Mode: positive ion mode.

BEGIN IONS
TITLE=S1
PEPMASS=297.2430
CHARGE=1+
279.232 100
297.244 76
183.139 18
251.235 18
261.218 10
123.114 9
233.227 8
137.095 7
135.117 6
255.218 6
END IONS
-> The ion is C18H33O3+. It comes off at 49 s.
Peak assignments: 297.244: C18H33O3+ (precursor); 279.232: C18H31O2+ (H2O lost); 233.227: C17H29+ (CH2O2 + H2O lost); 183.139: C11H19O2+; 135.117: C10H15+

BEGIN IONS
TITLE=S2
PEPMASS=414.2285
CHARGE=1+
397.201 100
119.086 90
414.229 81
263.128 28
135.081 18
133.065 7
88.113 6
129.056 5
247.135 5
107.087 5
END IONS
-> The ion is C24H32NO5+. It comes off at 52 s.
Peak assignments: 414.229: C24H32NO5+ (precursor); 397.201: C24H29O5+ (NH3 lost); 263.128: C15H19O4+; 135.081: C9H11O+; 133.065: C9H9O+; 129.056: C6H9O3+; 119.086: C9H11+

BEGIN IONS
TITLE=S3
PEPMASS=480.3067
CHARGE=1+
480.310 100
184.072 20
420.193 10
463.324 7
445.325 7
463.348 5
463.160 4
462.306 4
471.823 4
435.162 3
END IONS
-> Lipid: LPC 15:1 (C23H46NO7P, [M+H]+). Double-bond position and branching are not determined. It comes off at 60 s.
Peak assignments: 480.310: C23H47NO7P+ (precursor); 184.072: C5H15NO4P+

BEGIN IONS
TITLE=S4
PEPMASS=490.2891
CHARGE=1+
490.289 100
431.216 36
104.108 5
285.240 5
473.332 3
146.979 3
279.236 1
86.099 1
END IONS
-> Lipid LPC 14:0 (C22H46NO7P, [M+Na]+); chains and positions are not fixed. It comes off at 63 s.
Peak assignments: 490.289: C22H46NNaO7P+ (precursor); 431.216: C19H37NaO7P+ (C3H9N lost); 104.108: C5H14NO+

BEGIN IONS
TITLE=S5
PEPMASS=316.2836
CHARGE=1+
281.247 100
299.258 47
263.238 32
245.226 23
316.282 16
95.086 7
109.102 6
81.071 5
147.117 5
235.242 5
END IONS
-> Level 3: related to the [M+NH4]+ ion of Nephromopsic acid, CCCCCCCCCCCCCC1OC(=O)C(C)C1C(=O)O, with -CO (-27.9949 Da). (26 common, 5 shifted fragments) So [M+NH4]+ of C18H34O3. The formula is firmer than the structure. It comes off at 65 s.
Peak assignments: 316.282: C18H38NO3+ (precursor); 299.258: C18H35O3+ (NH3 lost); 281.247: C18H33O2+ (H2O + NH3 lost); 263.238: C18H31O+ (2 H2O + NH3 lost); 245.226: C18H29+ (H9NO3 lost); 235.242: C17H31+ (CH7NO3 lost); 147.117: C11H15+; 95.086: C7H11+; 81.071: C6H9+

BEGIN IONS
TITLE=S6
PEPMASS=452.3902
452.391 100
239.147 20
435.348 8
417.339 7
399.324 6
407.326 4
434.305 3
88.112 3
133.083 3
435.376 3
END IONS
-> Not annotated. It comes off at 106 s.

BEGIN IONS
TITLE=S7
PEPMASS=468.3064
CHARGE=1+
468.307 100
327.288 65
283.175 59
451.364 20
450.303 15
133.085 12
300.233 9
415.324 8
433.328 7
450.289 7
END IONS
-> Lipid: LPE 17:0 (C22H46NO7P, [M+H]+). It comes off at 121 s.
Peak assignments: 468.307: C22H47NO7P+ (precursor); 327.288: C20H39O3+; 300.233: C20H30NO+; 133.085: C6H13O3+

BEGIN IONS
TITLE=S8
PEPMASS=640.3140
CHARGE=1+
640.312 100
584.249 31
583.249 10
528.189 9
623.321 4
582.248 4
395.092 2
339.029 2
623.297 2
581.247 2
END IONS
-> Formula C34H38FN9O3 ([M+H]+), rings plus double bonds: 20. No structure assigned. It comes off at 155 s.
Peak assignments: 640.312: C34H39FN9O3+ (precursor); 584.249: C30H31FN9O3+ (C4H8 lost); 583.249: C30H30FN9O3+•; 582.248: C31H31FN8O3+•; 528.189: C26H23FN9O3+

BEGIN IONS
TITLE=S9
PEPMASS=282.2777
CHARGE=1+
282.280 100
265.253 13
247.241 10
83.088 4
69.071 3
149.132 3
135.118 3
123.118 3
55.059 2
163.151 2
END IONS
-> Lipid FA 18:1 amide (C18H35NO, [M+H]+); chains and positions are not fixed. It comes off at 161 s.
Peak assignments: 282.280: C18H36NO+ (precursor); 265.253: C18H33O+ (NH3 lost); 247.241: C18H31+ (H2O + NH3 lost); 149.132: C11H17+; 69.071: C5H9+

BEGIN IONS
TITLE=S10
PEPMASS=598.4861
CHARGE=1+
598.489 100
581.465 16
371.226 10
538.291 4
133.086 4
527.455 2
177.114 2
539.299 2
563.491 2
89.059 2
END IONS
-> Ion C31H68NO9+, likely [M+NH4]+ of C31H64O9; structure open. It comes off at 165 s.
Ranked candidates for C31H64O9 [M+NH4]+: 0.49 CCCCCCCCCCCCCCCOCCOCCOCCOCCOCCOCCOCCOCCO; 0.05 CC(C)CCCC(C)CCCC(C)CCOCCOCCOCCOCCOCCOCCOCCOCCO; 0.46 other
Peak assignments: 598.489: C31H68NO9+ (precursor); 581.465: C31H65O9+ (NH3 lost); 371.226: C16H35O9+

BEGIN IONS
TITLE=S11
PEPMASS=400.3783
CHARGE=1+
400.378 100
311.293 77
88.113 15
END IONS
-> The ion is C24H50NO3+. It comes off at 178 s.
Ranked candidates: 0.15 2-hydroxyethyl-dimethyl-(2-octadecanoyloxyethyl)azanium, CCCCCCCCCCCCCCCCCC(=O)OCC[N+](C)(C)CCO as [M]+; 0.07 6-hydroxyhexyl (Z)-octadec-9-enoate, CCCCCCCCC=CCCCCCCCC(=O)OCCCCCCO as [M+NH4]+; 0.78 other
Peak assignments: 400.378: C24H50NO3+ (precursor); 311.293: C20H39O2+ (C4H11NO lost); 88.113: C5H14N+

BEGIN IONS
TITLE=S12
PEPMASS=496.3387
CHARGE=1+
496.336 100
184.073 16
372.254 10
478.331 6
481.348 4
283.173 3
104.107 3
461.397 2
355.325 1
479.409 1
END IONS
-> The ion is C24H51NO7P+. Likely class: Glycerophospholipids. It comes off at 178 s.
Peak assignments: 496.336: C24H51NO7P+ (precursor); 478.331: C24H49NO6P+ (H2O lost); 184.073: C5H15NO4P+; 104.107: C5H14NO+

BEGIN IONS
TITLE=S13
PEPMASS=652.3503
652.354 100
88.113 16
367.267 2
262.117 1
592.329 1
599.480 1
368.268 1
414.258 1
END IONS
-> No annotation. It comes off at 209 s.

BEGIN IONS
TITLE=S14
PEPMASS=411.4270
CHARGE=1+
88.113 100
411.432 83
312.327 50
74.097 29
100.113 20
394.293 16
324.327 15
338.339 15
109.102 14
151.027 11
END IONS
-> The ion is C26H55N2O+. It comes off at 264 s.
Peak assignments: 411.432: C26H55N2O+ (precursor); 324.327: C21H42NO+ (C5H13N lost); 312.327: C20H42NO+ (C6H13N lost); 109.102: C8H13+; 100.113: C6H14N+; 88.113: C5H14N+; 74.097: C4H12N+

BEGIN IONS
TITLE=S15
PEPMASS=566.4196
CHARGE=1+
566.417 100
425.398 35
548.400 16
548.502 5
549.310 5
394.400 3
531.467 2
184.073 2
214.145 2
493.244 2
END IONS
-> Precursor ion composition C29H61NO7P+; no structure assigned. It comes off at 313 s.
Peak assignments: 566.417: C29H61NO7P+ (precursor); 425.398: C27H53O3+; 214.145: C11H20NO3+; 184.073: C5H15NO4P+

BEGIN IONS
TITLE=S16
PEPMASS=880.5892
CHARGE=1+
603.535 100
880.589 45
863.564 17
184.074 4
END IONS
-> Ion C45H87NO13P+, likely [M+NH4]+ of C45H83O13P; structure open. It comes off at 348 s.
Peak assignments: 880.589: C45H87NO13P+ (precursor); 863.564: C45H84O13P+ (NH3 lost); 603.535: C39H71O4+

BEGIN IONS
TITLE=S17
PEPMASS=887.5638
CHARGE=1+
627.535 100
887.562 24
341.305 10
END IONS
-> Ion C47H84O13P+, likely [M+H]+ of C47H83O13P; structure open. It comes off at 349 s.
Peak assignments: 887.562: C47H84O13P+ (precursor); 627.535: C41H71O4+; 341.305: C21H41O3+

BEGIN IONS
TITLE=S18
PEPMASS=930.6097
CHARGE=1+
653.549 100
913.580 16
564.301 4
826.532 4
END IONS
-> Lipid: PI 40:5 (C49H85O13P, [M+NH4]+). It comes off at 354 s.
Peak assignments: 913.580: C49H86O13P+ (NH3 lost)

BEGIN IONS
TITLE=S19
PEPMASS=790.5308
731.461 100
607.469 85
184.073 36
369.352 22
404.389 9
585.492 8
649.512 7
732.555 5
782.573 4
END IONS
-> No confident match or formula. It comes off at 355 s.

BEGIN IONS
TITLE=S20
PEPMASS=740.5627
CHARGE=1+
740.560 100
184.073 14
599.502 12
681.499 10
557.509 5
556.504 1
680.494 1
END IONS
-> [M+H]+ of PC O-34:4, C42H78NO7P (rule-based lipid annotation). It comes off at 361 s.
Peak assignments: 740.560: C42H79NO7P+ (precursor); 599.502: C39H67O4+; 184.073: C5H15NO4P+

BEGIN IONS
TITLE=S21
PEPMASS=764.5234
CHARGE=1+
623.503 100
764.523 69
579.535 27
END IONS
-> The ion is C43H75NO8P+. It comes off at 373 s.
Peak assignments: 764.523: C43H75NO8P+ (precursor); 623.503: C41H67O4+; 579.535: C37H71O4+

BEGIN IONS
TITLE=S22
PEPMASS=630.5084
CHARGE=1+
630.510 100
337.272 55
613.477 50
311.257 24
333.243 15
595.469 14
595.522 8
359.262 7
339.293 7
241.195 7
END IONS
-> Fragments are those of a diacylglycerol. Mass fits DG 36:6, C39H64O5, as [M+NH4]+. It comes off at 396 s.
Peak assignments: 630.510: C39H68NO5+ (precursor); 595.469: C39H63O4+ (H2O + NH3 lost); 339.293: C24H37N+•; 337.272: C21H37O3+; 333.243: C21H33O3+; 311.257: C19H35O3+; 241.195: C18H25+

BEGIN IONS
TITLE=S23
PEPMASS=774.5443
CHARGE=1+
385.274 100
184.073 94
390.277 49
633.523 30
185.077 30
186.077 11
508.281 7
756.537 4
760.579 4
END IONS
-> The ion is C45H77NO7P+. It comes off at 399 s.
Peak assignments: 756.537: C45H75NO6P+ (H2O lost); 633.523: C43H69O3+; 508.281: C27H43NO6P+; 184.073: C5H15NO4P+

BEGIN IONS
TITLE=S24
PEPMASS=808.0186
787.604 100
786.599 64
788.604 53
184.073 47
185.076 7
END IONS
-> No annotation. It comes off at 411 s.

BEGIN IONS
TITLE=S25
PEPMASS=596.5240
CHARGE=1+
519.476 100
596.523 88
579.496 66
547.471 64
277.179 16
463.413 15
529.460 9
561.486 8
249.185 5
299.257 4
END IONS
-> Ion formula probably C36H70NO5+. It comes off at 434 s.
Peak assignments: 596.523: C36H70NO5+ (precursor); 579.496: C36H67O5+ (NH3 lost); 561.486: C36H65O4+ (H2O + NH3 lost); 547.471: C35H63O4+ (CH7NO lost); 529.460: C35H61O3+ (CH9NO2 lost); 519.476: C34H63O3+ (C2H7NO2 lost); 463.413: C30H55O3+; 277.179: C17H25O3+; 249.185: C16H25O2+

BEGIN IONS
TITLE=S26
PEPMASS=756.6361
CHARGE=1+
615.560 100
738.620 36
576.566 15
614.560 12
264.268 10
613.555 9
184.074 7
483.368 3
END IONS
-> Lipid HexCer 38:1;O2 (C44H85NO8, [M+H]+); chains and positions are not fixed. It comes off at 442 s.
Peak assignments: 738.620: C44H84NO7+ (H2O lost); 615.560: C37H75O6+; 614.560: C41H74O3+•; 613.555: C41H73O3+; 576.566: C42H72+•; 264.268: C18H34N+

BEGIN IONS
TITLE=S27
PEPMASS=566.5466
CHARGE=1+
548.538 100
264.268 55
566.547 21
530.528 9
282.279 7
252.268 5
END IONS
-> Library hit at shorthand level: Cer 18:1;O2/18:0 | C36H71NO3 | [M+H]+. It comes off at 447 s.
Peak assignments: 566.547: C36H72NO3+ (precursor); 548.538: C36H70NO2+ (H2O lost); 530.528: C36H68NO+ (2 H2O lost); 282.279: C18H36NO+; 264.268: C18H34N+; 252.268: C17H34N+

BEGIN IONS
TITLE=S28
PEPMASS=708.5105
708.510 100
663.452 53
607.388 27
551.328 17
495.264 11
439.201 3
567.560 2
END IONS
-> Unknown. It comes off at 460 s.

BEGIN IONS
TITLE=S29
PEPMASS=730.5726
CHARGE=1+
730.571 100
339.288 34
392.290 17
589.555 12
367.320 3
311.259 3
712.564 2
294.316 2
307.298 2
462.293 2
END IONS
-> The ion is C41H81NO7P+. It comes off at 463 s.
Peak assignments: 730.571: C41H81NO7P+ (precursor); 712.564: C41H79NO6P+ (H2O lost); 589.555: C39H73O3+; 392.290: C24H40O4+•; 367.320: C23H43O3+; 339.288: C21H39O3+; 311.259: C19H35O3+; 307.298: C21H39O+; 294.316: C20H40N+

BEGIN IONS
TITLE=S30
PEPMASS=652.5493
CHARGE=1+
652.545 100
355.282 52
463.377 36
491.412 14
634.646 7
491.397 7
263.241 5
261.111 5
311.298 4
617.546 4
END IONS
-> Level 3: TG 36:2 | C39H70O6 | [M+NH4]+. It comes off at 480 s.
Peak assignments: 652.545: C39H74NO6+ (precursor); 491.412: C31H55O4+; 491.397: C30H53NO4+•; 463.377: C29H51O4+; 261.111: C15H17O4+

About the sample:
Source: Rattus norvegicus
Study design: Plasma metabolomics of rats selected for high or low response to training (HRT, LRT) or high or low intrinsic running capacity (HCR, LCR). Aged rats were trained or left untrained, and young, mature and old animals were compared.
Strain: high capacity runner (HCR)
Time: 4 week of age
Sex: Male
Treatment: untrained control
Material: plasma
Method: RP LC-QTOF
Dataset: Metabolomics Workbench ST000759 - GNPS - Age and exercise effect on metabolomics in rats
